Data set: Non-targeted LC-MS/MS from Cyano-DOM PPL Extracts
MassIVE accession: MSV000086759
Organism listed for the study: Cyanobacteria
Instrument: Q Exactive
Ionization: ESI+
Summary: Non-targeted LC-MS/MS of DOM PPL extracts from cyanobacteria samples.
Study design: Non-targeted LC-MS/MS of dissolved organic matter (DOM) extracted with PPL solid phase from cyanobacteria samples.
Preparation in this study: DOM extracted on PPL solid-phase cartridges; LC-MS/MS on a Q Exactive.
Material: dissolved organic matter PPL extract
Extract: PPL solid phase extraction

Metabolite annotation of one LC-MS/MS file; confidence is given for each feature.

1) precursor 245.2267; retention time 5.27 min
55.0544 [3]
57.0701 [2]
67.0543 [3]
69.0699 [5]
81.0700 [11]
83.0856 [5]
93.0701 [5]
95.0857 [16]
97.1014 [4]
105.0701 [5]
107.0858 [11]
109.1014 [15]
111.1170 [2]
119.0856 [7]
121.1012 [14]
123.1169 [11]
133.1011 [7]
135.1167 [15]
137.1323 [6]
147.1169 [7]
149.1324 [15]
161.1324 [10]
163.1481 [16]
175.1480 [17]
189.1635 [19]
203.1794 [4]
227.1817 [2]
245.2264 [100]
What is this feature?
Composition C18H29+; not identified further. Confidence 1.00.
Annotated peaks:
- m/z 55.0544 C4H7+
- m/z 57.0701 C4H9+
- m/z 67.0543 C5H7+
- m/z 69.0699 C5H9+
- m/z 81.0700 C6H9+
- m/z 83.0856 C6H11+
- m/z 93.0701 C7H9+
- m/z 95.0857 C7H11+
- m/z 97.1014 C7H13+
- m/z 105.0701 C8H9+
- m/z 107.0858 C8H11+
- m/z 109.1014 C8H13+
- m/z 111.1170 C8H15+
- m/z 119.0856 C9H11+
- m/z 121.1012 C9H13+
- m/z 123.1169 C9H15+
- m/z 133.1011 C10H13+
- m/z 135.1167 C10H15+
- m/z 137.1323 C10H17+
- m/z 147.1169 C11H15+
- m/z 149.1324 C11H17+
- m/z 161.1324 C12H17+
- m/z 163.1481 C12H19+
- m/z 175.1480 C13H19+
- m/z 189.1635 C14H21+
- m/z 203.1794 C15H23+
- m/z 245.2264 C18H29+ precursor

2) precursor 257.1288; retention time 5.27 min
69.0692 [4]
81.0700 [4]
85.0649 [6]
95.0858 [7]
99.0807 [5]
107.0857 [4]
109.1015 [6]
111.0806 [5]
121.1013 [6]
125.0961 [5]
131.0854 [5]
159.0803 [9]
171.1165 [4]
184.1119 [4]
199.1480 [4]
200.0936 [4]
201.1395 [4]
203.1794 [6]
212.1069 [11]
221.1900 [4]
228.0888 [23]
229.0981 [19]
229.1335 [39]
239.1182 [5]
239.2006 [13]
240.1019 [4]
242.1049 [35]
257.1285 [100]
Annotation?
Composition C15H17N2O2+; not identified further. Confidence 1.00.
Annotated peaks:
- m/z 69.0692 C5H9+
- m/z 81.0700 C6H9+
- m/z 85.0649 C5H9O+
- m/z 95.0858 C7H11+
- m/z 99.0807 C6H11O+
- m/z 107.0857 C8H11+
- m/z 109.1015 C8H13+
- m/z 111.0806 C7H11O+
- m/z 121.1013 C9H13+
- m/z 125.0961 C8H13O+
- m/z 131.0854 C10H11+
- m/z 159.0803 C11H11O+
- m/z 171.1165 C13H15+
- m/z 184.1119 C13H14N+
- m/z 200.0936 C12H12N2O+•
- m/z 201.1395 C13H17N2+
- m/z 212.1069 C14H14NO+
- m/z 228.0888 C13H12N2O2+•
- m/z 229.0981 C13H13N2O2+
- m/z 229.1335 C14H17N2O+
- m/z 239.1182 C15H15N2O+
- m/z 240.1019 C15H14NO2+
- m/z 242.1049 C14H14N2O2+•
- m/z 257.1285 C15H17N2O2+ precursor

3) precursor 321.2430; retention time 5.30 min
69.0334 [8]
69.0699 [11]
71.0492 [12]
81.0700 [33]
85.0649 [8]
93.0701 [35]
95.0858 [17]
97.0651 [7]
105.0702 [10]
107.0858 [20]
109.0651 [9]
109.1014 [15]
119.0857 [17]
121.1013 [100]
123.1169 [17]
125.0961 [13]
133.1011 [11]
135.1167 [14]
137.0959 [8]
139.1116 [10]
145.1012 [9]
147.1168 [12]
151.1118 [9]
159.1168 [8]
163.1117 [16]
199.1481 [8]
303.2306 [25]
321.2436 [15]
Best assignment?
Composition C20H33O3+; not identified further. Confidence 1.00.
Annotated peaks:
- m/z 69.0334 C4H5O+
- m/z 69.0699 C5H9+
- m/z 71.0492 C4H7O+
- m/z 81.0700 C6H9+
- m/z 85.0649 C5H9O+
- m/z 93.0701 C7H9+
- m/z 95.0858 C7H11+
- m/z 97.0651 C6H9O+
- m/z 105.0702 C8H9+
- m/z 107.0858 C8H11+
- m/z 109.0651 C7H9O+
- m/z 109.1014 C8H13+
- m/z 119.0857 C9H11+
- m/z 121.1013 C9H13+
- m/z 123.1169 C9H15+
- m/z 125.0961 C8H13O+
- m/z 133.1011 C10H13+
- m/z 135.1167 C10H15+
- m/z 137.0959 C9H13O+
- m/z 139.1116 C9H15O+
- m/z 145.1012 C11H13+
- m/z 147.1168 C11H15+
- m/z 151.1118 C10H15O+
- m/z 159.1168 C12H15+
- m/z 163.1117 C11H15O+
- m/z 321.2436 C20H33O3+ precursor

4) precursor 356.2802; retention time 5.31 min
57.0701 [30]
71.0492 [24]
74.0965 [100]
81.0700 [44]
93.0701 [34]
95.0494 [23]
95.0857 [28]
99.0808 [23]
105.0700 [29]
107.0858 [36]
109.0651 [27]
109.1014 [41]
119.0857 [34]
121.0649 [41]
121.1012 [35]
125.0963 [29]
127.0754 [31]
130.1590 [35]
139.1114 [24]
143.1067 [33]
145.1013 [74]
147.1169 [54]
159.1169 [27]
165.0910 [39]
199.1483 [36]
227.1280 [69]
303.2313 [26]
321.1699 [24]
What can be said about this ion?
Tentative composition C20H38NO4+. Confidence 0.66.
Annotated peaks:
- m/z 57.0701 C4H9+
- m/z 71.0492 C4H7O+
- m/z 74.0965 C4H12N+
- m/z 81.0700 C6H9+
- m/z 93.0701 C7H9+
- m/z 95.0494 C6H7O+
- m/z 95.0857 C7H11+
- m/z 99.0808 C6H11O+
- m/z 105.0700 C8H9+
- m/z 107.0858 C8H11+
- m/z 109.0651 C7H9O+
- m/z 109.1014 C8H13+
- m/z 119.0857 C9H11+
- m/z 121.0649 C8H9O+
- m/z 121.1012 C9H13+
- m/z 125.0963 C8H13O+
- m/z 127.0754 C7H11O2+
- m/z 130.1590 C8H20N+
- m/z 139.1114 C9H15O+
- m/z 143.1067 C8H15O2+
- m/z 145.1013 C11H13+
- m/z 147.1169 C11H15+
- m/z 159.1169 C12H15+
- m/z 165.0910 C10H13O2+
- m/z 227.1280 C12H19O4+
- m/z 303.2313 C20H31O2+

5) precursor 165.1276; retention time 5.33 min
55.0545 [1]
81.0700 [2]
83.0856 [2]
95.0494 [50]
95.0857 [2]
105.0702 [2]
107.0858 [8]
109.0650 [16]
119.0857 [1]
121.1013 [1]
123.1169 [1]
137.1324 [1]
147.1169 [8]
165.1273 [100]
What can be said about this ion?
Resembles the [M+H]+ spectrum of Cashmeran (CC1C(C)(C)C2=C(C(=O)CCC2)C1(C)C, m/z 207.1743); the precursor differs by -C3H6. Likely C11H16O, observed as [M+H]+. The link is tentative.
Annotated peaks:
- m/z 81.0700 C6H9+
- m/z 95.0494 C6H7O+
- m/z 95.0857 C7H11+
- m/z 105.0702 C8H9+
- m/z 107.0858 C8H11+
- m/z 109.0650 C7H9O+
- m/z 119.0857 C9H11+
- m/z 121.1013 C9H13+
- m/z 147.1169 C11H15+
- m/z 165.1273 C11H17O+ precursor
